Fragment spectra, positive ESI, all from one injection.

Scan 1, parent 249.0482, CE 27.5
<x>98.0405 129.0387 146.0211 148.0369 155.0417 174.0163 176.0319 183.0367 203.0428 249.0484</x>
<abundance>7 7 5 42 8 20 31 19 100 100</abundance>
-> [M+H]+ of C9H7F3N2O3; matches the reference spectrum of C(=O)(NCC(=O)O)c1cnccc1C(F)(F)F.
Peak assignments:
  146.0211 C6H3F3N+
  148.0369 C6H5F3N+
  155.0417 C7H5F2N2+
  174.0163 C7H3F3NO+
  176.0319 C7H5F3NO+
  183.0367 C8H5F2N2O+
  203.0428 C8H6F3N2O+
  249.0484 C9H8F3N2O3+ precursor

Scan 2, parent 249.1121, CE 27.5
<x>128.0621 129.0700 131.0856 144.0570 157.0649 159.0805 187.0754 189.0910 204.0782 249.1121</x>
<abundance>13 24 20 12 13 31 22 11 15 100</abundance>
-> Composition C14H17O4+; not identified further.
Peak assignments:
  128.0621 C10H8+•
  129.0700 C10H9+
  131.0856 C10H11+
  144.0570 C10H8O+•
  157.0649 C11H9O+
  159.0805 C11H11O+
  187.0754 C12H11O2+
  189.0910 C12H13O2+
  204.0782 C12H12O3+•
  249.1121 C14H17O4+ precursor

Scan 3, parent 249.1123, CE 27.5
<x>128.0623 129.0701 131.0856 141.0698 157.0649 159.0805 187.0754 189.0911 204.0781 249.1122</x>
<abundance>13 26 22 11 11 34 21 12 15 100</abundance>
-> Composition C14H17O4+; not identified further.
Peak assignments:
  128.0623 C10H8+•
  129.0701 C10H9+
  131.0856 C10H11+
  141.0698 C11H9+
  157.0649 C11H9O+
  159.0805 C11H11O+
  187.0754 C12H11O2+
  189.0911 C12H13O2+
  204.0781 C12H12O3+•
  249.1122 C14H17O4+ precursor

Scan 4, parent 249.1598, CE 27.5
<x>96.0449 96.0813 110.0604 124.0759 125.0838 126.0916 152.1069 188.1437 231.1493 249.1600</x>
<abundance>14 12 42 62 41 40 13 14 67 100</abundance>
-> Best ion formula, uncertain: C14H21N2O2+.
Peak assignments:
  96.0449 C5H6NO+
  96.0813 C6H10N+
  110.0604 C6H8NO+
  124.0759 C7H10NO+
  126.0916 C7H12NO+
  152.1069 C9H14NO+
  188.1437 C13H18N+
  231.1493 C14H19N2O+
  249.1600 C14H21N2O2+ precursor

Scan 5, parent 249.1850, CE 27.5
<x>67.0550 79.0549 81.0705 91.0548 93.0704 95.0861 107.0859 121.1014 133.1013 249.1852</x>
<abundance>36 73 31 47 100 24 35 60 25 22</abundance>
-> Composition C16H25O2+; not identified further.
Peak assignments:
  67.0550 C5H7+
  79.0549 C6H7+
  81.0705 C6H9+
  91.0548 C7H7+
  93.0704 C7H9+
  95.0861 C7H11+
  107.0859 C8H11+
  121.1014 C9H13+
  133.1013 C10H13+
  249.1852 C16H25O2+ precursor

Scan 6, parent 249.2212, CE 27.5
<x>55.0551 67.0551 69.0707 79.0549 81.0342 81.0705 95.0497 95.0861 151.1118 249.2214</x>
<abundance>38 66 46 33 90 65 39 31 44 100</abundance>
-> Composition C17H29O+; not identified further.
Peak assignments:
  55.0551 C4H7+
  67.0551 C5H7+
  69.0707 C5H9+
  79.0549 C6H7+
  81.0342 C5H5O+
  81.0705 C6H9+
  95.0497 C6H7O+
  95.0861 C7H11+
  151.1118 C10H15O+
  249.2214 C17H29O+ precursor

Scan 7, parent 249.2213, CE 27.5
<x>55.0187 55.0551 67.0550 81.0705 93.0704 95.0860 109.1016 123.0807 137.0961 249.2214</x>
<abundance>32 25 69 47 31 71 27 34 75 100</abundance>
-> Composition C17H29O+; not identified further.
Peak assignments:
  55.0187 C3H3O+
  55.0551 C4H7+
  67.0550 C5H7+
  81.0705 C6H9+
  93.0704 C7H9+
  95.0860 C7H11+
  109.1016 C8H13+
  123.0807 C8H11O+
  137.0961 C9H13O+
  249.2214 C17H29O+ precursor

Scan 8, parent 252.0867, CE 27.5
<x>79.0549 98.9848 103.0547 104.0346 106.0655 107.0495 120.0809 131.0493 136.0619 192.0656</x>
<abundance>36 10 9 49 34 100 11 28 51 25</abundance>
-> Ion C12H14NO5+, likely [M+H]+ of C12H13NO5; structure open. Class: Phenylpropanoic acids.
Possible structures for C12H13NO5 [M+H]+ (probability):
  O=C(O)CC(=O)NC(CC(=O)O)c1ccccc1 (in silico): 0.22
  not listed: 0.78
Peak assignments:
  79.0549 C6H7+
  103.0547 C8H7+
  104.0346 C3H6NO3+
  106.0655 C7H8N+
  107.0495 C7H7O+
  120.0809 C8H10N+
  131.0493 C9H7O+
  192.0656 C10H10NO3+

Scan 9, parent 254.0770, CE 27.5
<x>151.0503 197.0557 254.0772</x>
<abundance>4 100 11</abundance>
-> Ion C10H12N3O5+, likely [M+H]+ of C10H11N3O5; structure open. Class: Carboxylic acids and derivatives.
Possible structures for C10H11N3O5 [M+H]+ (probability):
  O=C(O)CNC(=O)c1c(O)nc2n(c1=O)CCC2 (in silico): 0.15
  O=C(O)CNC(=O)c1c(O)c2c([nH]c1=O)CNC2: 0.03
  not listed: 0.82
Peak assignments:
  197.0557 C8H9N2O4+
  254.0772 C10H12N3O5+ precursor

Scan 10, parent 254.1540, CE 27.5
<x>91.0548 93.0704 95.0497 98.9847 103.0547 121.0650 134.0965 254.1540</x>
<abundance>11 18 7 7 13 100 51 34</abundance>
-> Composition C17H20NO+; not identified further.
Peak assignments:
  91.0548 C7H7+
  93.0704 C7H9+
  95.0497 C6H7O+
  103.0547 C8H7+
  121.0650 C8H9O+
  134.0965 C9H12N+
  254.1540 C17H20NO+ precursor

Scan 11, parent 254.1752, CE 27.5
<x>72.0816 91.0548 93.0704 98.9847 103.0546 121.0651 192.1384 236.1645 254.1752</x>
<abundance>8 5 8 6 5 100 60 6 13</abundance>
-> Ion C14H24NO3+, likely [M+H]+ of C14H23NO3; structure open. Class: Phenols.
Peak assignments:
  72.0816 C4H10N+
  91.0548 C7H7+
  93.0704 C7H9+
  103.0546 C8H7+
  121.0651 C8H9O+
  192.1384 C12H18NO+
  236.1645 C14H22NO2+
  254.1752 C14H24NO3+ precursor

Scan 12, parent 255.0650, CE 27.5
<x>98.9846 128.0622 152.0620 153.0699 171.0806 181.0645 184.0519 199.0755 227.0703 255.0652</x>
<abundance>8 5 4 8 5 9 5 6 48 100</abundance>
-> Ion C15H11O4+, likely [M+H]+ of C15H10O4; structure open.
Peak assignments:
  128.0622 C10H8+•
  153.0699 C12H9+
  171.0806 C12H11O+
  181.0645 C13H9O+
  184.0519 C12H8O2+•
  199.0755 C13H11O2+
  227.0703 C14H11O3+
  255.0652 C15H11O4+ precursor

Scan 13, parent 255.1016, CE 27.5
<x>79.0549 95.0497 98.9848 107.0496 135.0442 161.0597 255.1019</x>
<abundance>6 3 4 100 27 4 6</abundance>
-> Composition C16H15O3+; not identified further.
Peak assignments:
  79.0549 C6H7+
  107.0496 C7H7O+
  135.0442 C8H7O2+
  161.0597 C10H9O2+
  255.1019 C16H15O3+ precursor

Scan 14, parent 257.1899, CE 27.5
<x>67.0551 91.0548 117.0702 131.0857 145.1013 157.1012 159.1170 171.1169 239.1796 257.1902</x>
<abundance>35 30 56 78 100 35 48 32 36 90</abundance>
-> Composition C18H25O+; not identified further.
Peak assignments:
  67.0551 C5H7+
  91.0548 C7H7+
  117.0702 C9H9+
  131.0857 C10H11+
  145.1013 C11H13+
  157.1012 C12H13+
  159.1170 C12H15+
  171.1169 C13H15+
  239.1796 C18H23+
  257.1902 C18H25O+ precursor

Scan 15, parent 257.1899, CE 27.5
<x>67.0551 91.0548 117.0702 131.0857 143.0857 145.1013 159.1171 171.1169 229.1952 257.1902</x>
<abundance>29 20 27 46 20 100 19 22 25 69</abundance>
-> Composition C18H25O+; not identified further.
Peak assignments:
  67.0551 C5H7+
  91.0548 C7H7+
  117.0702 C9H9+
  131.0857 C10H11+
  143.0857 C11H11+
  145.1013 C11H13+
  159.1171 C12H15+
  171.1169 C13H15+
  229.1952 C17H25+
  257.1902 C18H25O+ precursor

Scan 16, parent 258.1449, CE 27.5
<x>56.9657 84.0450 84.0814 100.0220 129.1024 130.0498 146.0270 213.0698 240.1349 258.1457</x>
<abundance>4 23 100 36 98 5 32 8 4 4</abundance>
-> Composition C11H20N3O4+; not identified further. Class: Carboxylic acids and derivatives.
Possible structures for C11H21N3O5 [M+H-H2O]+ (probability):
  gamma-Glutamyllysine, NCCCCC(NC(=O)CCC(N)C(=O)O)C(=O)O: 0.13
  not listed: 0.87
Peak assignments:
  84.0450 C4H6NO+
  84.0814 C5H10N+
  129.1024 C6H13N2O+
  130.0498 C5H8NO3+
  240.1349 C11H18N3O3+
  258.1457 C11H20N3O4+ precursor

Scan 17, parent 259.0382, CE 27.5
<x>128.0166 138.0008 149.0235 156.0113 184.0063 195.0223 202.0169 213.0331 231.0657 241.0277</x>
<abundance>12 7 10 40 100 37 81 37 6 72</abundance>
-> Ion C9H11N2O5S+, likely [M+H]+ of C9H10N2O5S; structure open.
Peak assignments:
  128.0166 C5H6NOS+
  138.0008 C6H4NOS+
  149.0235 C8H5O3+
  156.0113 C6H6NO2S+
  184.0063 C7H6NO3S+
  195.0223 C8H7N2O2S+
  202.0169 C7H8NO4S+
  213.0331 C8H9N2O3S+
  241.0277 C9H9N2O4S+

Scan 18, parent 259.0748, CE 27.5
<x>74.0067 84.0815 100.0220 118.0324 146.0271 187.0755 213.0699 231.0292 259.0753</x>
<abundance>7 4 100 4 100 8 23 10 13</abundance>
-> Composition C10H15N2O4S+; not identified further. Class: Carboxylic acids and derivatives.
Peak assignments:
  74.0067 C2H4NS+
  84.0815 C5H10N+
  100.0220 C4H6NS+
  118.0324 C4H8NOS+
  146.0271 C5H8NO2S+
  213.0699 C9H13N2O2S+
  259.0753 C10H15N2O4S+ precursor

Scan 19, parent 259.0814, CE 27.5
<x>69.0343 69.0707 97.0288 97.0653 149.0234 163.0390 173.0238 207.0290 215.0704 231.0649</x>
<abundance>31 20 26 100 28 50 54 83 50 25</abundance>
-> Composition C11H15O7+; not identified further.
Peak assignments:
  69.0343 C4H5O+
  69.0707 C5H9+
  97.0288 C5H5O2+
  97.0653 C6H9O+
  149.0234 C8H5O3+
  163.0390 C9H7O3+
  207.0290 C10H7O5+

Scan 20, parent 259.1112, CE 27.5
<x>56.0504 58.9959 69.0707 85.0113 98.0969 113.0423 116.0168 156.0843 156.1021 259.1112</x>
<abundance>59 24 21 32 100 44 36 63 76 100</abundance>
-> Ion C11H19N2O3S+, likely [M+H]+ of C11H18N2O3S; structure open.
Peak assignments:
  56.0504 C3H6N+
  58.9959 C2H3S+
  69.0707 C5H9+
  85.0113 C4H5S+
  98.0969 C6H12N+
  113.0423 C6H9S+
  116.0168 C4H6NOS+
  156.0843 C8H14NS+
  156.1021 C8H14NO2+
  259.1112 C11H19N2O3S+ precursor

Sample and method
Organism listed for the study: Artocarpus heterophyllus
Acquired on: Q Exactive
Data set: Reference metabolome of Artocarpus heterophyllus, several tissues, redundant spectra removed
